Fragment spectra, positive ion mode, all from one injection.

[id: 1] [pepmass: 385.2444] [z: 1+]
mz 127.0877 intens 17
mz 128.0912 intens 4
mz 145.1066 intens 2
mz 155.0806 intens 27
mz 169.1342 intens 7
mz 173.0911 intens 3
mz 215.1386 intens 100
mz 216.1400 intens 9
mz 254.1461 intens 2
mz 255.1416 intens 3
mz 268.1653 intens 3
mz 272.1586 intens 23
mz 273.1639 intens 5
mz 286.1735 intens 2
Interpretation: Likely formula C18H32N4O5 ([M+H]+, ion C18H33N4O5+). Class: Polypeptides. (p = 0.96). Retention 2.7 min.
Fragment ions: 272.1586 C12H22N3O4+; 215.1386 C10H19N2O3+; 169.1342 C9H17N2O+; 155.0806 C7H11N2O2+
Structure candidates for C18H32N4O5 [M+H]+, most likely first: CCC(C)C(N)C(=O)NCC(=O)N1CCCC1C(=O)NC(C(=O)O)C(C)C (in silico) 0.11; CC(C)CC(N)C(=O)NCC(=O)N1CCCC1C(=O)NC(C(=O)O)C(C)C (in silico) 0.11; something else 0.78

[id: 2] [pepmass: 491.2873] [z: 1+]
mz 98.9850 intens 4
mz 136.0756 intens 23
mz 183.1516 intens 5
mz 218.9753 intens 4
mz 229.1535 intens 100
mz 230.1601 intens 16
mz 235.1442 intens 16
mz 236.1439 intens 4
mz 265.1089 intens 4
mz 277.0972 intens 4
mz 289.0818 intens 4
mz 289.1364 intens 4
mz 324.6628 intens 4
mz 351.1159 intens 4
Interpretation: Likely formula C25H38N4O6 ([M+H]+, ion C25H39N4O6+). Class: Carboxylic acids and derivatives. (p = 0.91). Retention 3.0 min.
Fragment ions: 289.0818 C14H13N2O5+; 265.1089 C15H13N4O+; 236.1439 C17H18N+; 235.1442 C13H19N2O2+; 229.1535 C11H21N2O3+; 136.0756 C8H10NO+
Structure candidates for C25H38N4O6 [M+H]+, most likely first: tyrosyl-l-valyl-l-prolyl-l-leucine, CC(C)CC(NC(=O)C1CCCN1C(=O)C(NC(=O)C(N)Cc1ccc(O)cc1)C(C)C)C(=O)O 0.46; CCC(C)C(NC(=O)C1CCCN1C(=O)C(NC(=O)C(N)Cc1ccc(O)cc1)C(C)C)C(=O)O (in silico) 0.09; something else 0.45

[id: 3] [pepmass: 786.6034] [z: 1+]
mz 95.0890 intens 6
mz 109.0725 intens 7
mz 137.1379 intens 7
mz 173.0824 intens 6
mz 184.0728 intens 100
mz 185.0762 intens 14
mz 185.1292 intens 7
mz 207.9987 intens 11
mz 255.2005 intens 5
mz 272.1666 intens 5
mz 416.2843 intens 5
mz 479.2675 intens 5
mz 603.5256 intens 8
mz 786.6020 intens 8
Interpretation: [M+H]+ of PC 36:2, C44H84NO8P (rule-based lipid annotation). Only the total of carbons and double bonds is known. Retention 7.5 min.
Fragment ions: 786.6020 C44H85NO8P+ (precursor); 184.0728 C5H15NO4P+

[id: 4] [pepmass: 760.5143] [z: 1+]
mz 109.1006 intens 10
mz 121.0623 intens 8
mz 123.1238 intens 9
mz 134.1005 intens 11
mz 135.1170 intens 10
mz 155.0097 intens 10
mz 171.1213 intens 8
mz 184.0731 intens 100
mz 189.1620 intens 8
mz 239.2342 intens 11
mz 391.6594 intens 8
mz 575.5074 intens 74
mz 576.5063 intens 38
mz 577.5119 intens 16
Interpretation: [M+H]+ of PS 34:2, C40H74NO10P (rule-based lipid annotation). Only the total of carbons and double bonds is known. Retention 7.7 min.
Fragment ions: 155.0097 C3H8O5P+; 135.1170 C10H15+; 109.1006 C8H13+

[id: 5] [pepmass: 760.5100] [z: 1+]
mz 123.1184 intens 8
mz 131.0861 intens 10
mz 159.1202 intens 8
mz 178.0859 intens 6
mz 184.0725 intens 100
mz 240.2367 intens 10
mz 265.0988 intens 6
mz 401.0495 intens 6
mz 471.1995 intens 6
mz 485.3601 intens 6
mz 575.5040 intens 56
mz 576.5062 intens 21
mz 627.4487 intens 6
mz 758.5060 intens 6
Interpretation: PS 34:2, C40H74NO10P, [M+H]+; phosphatidylserine by its class-specific fragments. Retention 7.8 min.
Fragment ions: 575.5040 C37H67O4+; 485.3601 C24H54O7P+; 265.0988 C14H18O3P+; 178.0859 C10H12NO2+; 131.0861 C10H11+

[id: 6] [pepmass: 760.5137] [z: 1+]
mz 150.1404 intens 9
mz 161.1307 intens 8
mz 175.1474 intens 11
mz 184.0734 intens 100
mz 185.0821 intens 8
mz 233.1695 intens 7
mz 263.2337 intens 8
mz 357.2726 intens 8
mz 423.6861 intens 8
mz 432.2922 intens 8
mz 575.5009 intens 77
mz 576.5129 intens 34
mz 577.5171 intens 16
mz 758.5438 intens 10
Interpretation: phosphatidylserine; PS 34:2; C40H74NO10P; [M+H]+. Sum composition; the individual chains are not resolved. Retention 8.1 min.
Fragment ions: 576.5129 C33H71NO4P+; 575.5009 C37H67O4+; 432.2922 C22H42NO7+; 175.1474 C13H19+

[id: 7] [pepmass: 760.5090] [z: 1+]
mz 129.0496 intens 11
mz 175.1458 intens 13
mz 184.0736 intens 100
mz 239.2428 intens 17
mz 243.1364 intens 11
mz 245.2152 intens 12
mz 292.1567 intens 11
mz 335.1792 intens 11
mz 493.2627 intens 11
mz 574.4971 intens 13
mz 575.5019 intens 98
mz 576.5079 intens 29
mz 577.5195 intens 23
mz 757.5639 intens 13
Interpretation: Level 3: PS 34:2 | C40H74NO10P | [M+H]+. Retention 8.2 min.
Fragment ions: 577.5195 C37H69O4+; 575.5019 C37H67O4+; 574.4971 C33H69NO4P+; 335.1792 C26H23+

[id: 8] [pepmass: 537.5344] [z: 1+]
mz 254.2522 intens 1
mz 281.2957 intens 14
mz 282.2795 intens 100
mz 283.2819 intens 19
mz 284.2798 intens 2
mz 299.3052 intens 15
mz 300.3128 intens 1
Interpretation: Likely formula C34H68N2O2 ([M+H]+, ion C34H69N2O2+). Class: Fatty Acyls. (p = 1.00). Retention 10.4 min.
Fragment ions: 299.3052 C18H39N2O+; 282.2795 C18H36NO+; 281.2957 C18H37N2+
Structure candidates for C34H68N2O2 [M+H]+, most likely first: N-[2-(hexadecanoylamino)ethyl]hexadecanamide, CCCCCCCCCCCCCCCC(=O)NCCNC(=O)CCCCCCCCCCCCCCC 0.61; something else 0.39

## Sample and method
Instrument: maXis
Study design: Deconstruction of a lab-maintained Atta texana fungus garden into maple leaves, garden layers (top to bottom) and trash sections to map molecular changes as plant substrate is predigested. Extracts were profiled by LC-MS/MS.
Sample metadata: run type: blank; method: maXis Q-TOF, C18, positive ESI
Project: 3DAtta texana fungus garden
Keywords: Atta texana, Fungus-growing Atta texana
